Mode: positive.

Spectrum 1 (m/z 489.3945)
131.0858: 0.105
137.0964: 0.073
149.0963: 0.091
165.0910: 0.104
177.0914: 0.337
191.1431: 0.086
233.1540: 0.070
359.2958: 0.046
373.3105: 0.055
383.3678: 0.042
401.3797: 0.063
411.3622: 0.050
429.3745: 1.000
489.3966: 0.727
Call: The ion is C31H53O4+. Confidence 0.98. RT = 341 s

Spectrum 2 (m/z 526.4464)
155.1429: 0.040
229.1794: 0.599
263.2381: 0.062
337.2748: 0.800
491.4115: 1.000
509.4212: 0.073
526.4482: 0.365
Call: diacylglycerol; DG 10:0_18:2; C31H56O5; [M+NH4]+. RT = 343 s

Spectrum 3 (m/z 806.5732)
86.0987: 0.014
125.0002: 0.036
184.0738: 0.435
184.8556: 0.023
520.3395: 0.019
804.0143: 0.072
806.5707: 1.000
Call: Level 3: PC 38:6 | C46H80NO8P | [M+H]+. Only the total of carbons and double bonds is known. RT = 350 s

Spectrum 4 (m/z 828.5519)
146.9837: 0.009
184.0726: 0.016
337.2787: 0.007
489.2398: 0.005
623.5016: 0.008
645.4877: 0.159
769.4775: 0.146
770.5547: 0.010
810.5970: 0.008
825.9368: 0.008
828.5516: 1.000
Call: Likely formula C46H80NO8P ([M+Na]+, ion C46H80NNaO8P+). Class: Glycerophospholipids. Confidence 0.92. RT = 352 s

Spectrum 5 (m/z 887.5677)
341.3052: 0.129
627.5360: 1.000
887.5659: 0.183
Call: Likely formula C47H83O13P ([M+H]+, ion C47H84O13P+). Confidence 1.00. RT = 352 s

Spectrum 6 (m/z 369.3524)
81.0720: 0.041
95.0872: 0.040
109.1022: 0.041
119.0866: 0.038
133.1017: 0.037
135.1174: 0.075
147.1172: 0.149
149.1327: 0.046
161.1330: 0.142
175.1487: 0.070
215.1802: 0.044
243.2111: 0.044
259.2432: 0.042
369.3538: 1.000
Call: The ion is C27H45+. Confidence 1.00. RT = 355 s

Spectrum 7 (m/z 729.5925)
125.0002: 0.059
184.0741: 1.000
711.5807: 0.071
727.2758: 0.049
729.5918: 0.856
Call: sphingomyelin; SM 36:2;O2; C41H81N2O6P; [M+H]+. RT = 356 s

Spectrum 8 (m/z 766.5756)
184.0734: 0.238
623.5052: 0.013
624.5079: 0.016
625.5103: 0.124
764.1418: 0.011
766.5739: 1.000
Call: [M+H]+ of PC O-36:5, C44H80NO7P (rule-based lipid annotation). RT = 365 s

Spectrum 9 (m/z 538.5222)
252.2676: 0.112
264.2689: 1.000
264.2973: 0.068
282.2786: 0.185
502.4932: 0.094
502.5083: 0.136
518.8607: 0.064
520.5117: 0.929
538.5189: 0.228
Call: [M+H]+ of Cer 18:1;O2/16:0, C34H67NO3 (rule-based lipid annotation). Double-bond positions are not determined. RT = 368 s

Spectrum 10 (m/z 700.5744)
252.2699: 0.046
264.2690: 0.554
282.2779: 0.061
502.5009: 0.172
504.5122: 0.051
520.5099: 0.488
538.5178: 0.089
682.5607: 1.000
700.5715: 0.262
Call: hexosylceramide; HexCer 18:1;O2/16:0; C40H77NO8; [M+H]+. Double-bond positions are not determined. RT = 368 s

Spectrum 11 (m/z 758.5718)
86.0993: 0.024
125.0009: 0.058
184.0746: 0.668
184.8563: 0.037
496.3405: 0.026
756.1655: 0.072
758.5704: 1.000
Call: Level 3: PC 34:2 | C42H80NO8P | [M+H]+. RT = 369 s

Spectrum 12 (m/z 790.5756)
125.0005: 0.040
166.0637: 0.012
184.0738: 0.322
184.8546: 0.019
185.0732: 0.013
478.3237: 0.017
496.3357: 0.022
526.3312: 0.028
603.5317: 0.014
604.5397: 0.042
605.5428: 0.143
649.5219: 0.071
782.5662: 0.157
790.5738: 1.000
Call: Lipid: PC O-38:7 (C46H80NO7P, [M+H]+). Only the total of carbons and double bonds is known. RT = 370 s

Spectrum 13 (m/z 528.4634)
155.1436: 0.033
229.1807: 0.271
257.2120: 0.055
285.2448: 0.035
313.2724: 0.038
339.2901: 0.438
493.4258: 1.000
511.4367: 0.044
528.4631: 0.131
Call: Lipid: DG 10:0_18:1 (C31H58O5, [M+NH4]+). RT = 375 s

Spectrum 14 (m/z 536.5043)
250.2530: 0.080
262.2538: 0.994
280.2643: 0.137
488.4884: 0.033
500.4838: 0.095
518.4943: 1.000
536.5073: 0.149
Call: Likely formula C34H65NO3 ([M+H]+, ion C34H66NO3+). Class: Sphingolipids. Confidence 1.00. RT = 380 s

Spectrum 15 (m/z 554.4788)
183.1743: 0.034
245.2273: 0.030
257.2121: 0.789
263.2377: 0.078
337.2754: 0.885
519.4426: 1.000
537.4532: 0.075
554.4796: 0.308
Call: [M+NH4]+ of DG 12:0_18:2, C33H60O5 (rule-based lipid annotation). RT = 383 s

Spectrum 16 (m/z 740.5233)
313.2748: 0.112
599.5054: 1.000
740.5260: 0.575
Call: The ion is C41H75NO8P+. Class: Glycerophospholipids. Confidence 1.00. RT = 384 s

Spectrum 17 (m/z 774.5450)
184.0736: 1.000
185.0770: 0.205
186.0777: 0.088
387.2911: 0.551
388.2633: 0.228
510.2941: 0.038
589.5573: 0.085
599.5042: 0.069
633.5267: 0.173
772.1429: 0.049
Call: The ion is C45H77NO7P+. Confidence 0.99. RT = 384 s

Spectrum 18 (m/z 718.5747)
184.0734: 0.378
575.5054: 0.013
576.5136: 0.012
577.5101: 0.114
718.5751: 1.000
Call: ether phosphatidylcholine; PC O-32:1; C40H80NO7P; [M+H]+. Sum composition; the individual chains are not resolved. RT = 386 s

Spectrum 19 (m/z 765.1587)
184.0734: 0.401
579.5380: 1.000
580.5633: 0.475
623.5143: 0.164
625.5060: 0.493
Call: No annotation. RT = 389 s

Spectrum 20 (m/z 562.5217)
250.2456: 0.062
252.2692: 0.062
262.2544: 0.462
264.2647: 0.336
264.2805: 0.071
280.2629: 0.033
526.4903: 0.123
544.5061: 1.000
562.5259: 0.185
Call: Unassigned. RT = 393 s

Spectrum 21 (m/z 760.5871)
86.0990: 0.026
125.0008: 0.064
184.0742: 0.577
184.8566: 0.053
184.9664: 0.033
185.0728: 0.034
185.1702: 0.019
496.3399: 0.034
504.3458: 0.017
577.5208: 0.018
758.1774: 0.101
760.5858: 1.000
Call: phosphatidylcholine; PC 34:1; C42H82NO8P; [M+H]+. Sum composition; the individual chains are not resolved. RT = 396 s

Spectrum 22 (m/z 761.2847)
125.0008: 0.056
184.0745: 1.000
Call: Unknown. RT = 396 s

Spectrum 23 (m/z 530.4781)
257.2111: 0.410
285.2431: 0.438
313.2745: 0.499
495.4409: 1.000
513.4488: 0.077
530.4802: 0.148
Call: Level 3: DG 28:0 | C31H60O5 | [M+NH4]+. RT = 403 s

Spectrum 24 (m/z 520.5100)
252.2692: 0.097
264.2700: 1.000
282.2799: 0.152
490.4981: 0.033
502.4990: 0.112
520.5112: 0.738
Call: The ion is C34H66NO2+. Confidence 1.00. RT = 406 s

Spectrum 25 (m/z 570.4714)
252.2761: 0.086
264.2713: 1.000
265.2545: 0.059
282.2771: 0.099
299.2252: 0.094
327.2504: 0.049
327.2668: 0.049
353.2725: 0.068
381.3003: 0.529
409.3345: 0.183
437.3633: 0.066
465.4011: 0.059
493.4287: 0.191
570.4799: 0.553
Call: No annotation. RT = 406 s

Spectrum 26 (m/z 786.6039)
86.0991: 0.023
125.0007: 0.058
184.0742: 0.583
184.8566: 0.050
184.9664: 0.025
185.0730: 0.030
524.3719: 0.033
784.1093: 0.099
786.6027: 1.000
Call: [M+H]+ of PC 36:2, C44H84NO8P (rule-based lipid annotation). RT = 407 s

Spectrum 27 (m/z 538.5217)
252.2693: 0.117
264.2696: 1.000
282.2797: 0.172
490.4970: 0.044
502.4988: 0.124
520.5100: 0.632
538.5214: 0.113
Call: Level 3: Cer 18:1;O2/16:0 | C34H67NO3 | [M+H]+. RT = 408 s

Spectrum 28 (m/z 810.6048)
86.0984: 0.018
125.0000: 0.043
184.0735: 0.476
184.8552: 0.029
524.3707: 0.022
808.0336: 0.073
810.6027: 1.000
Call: Level 3: PC 38:4 | C46H84NO8P | [M+H]+. RT = 409 s

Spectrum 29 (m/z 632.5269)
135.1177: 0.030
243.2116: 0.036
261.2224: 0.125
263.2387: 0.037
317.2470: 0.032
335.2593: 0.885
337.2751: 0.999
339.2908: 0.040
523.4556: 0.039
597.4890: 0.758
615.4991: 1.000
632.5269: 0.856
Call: Lipid: DG 18:2_18:3 (C39H66O5, [M+NH4]+). Double-bond positions are not determined. RT = 414 s

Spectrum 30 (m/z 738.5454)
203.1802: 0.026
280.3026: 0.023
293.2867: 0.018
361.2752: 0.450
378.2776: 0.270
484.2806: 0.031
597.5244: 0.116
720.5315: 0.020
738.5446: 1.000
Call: Likely formula C42H76NO7P ([M+H]+, ion C42H77NO7P+). Confidence 0.99. RT = 421 s

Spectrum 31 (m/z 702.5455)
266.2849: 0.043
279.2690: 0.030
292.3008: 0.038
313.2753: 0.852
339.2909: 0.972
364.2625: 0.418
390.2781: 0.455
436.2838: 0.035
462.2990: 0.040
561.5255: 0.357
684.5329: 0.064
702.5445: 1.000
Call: Likely formula C39H76NO7P ([M+H]+, ion C39H77NO7P+). Class: Glycerophospholipids. Confidence 0.99. RT = 424 s

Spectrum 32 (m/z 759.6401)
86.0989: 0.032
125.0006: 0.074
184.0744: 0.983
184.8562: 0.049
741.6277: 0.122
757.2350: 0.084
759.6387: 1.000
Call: sphingomyelin; SM 38:1;O2; C43H87N2O6P; [M+H]+. RT = 424 s

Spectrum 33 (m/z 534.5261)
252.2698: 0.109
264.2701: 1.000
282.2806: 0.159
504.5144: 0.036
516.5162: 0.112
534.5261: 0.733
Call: The ion is C35H68NO2+. Confidence 1.00. RT = 426 s

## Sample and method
Study organism: Homo sapiens/Rattus norvegicus
Method: QTOF positive mode
Title: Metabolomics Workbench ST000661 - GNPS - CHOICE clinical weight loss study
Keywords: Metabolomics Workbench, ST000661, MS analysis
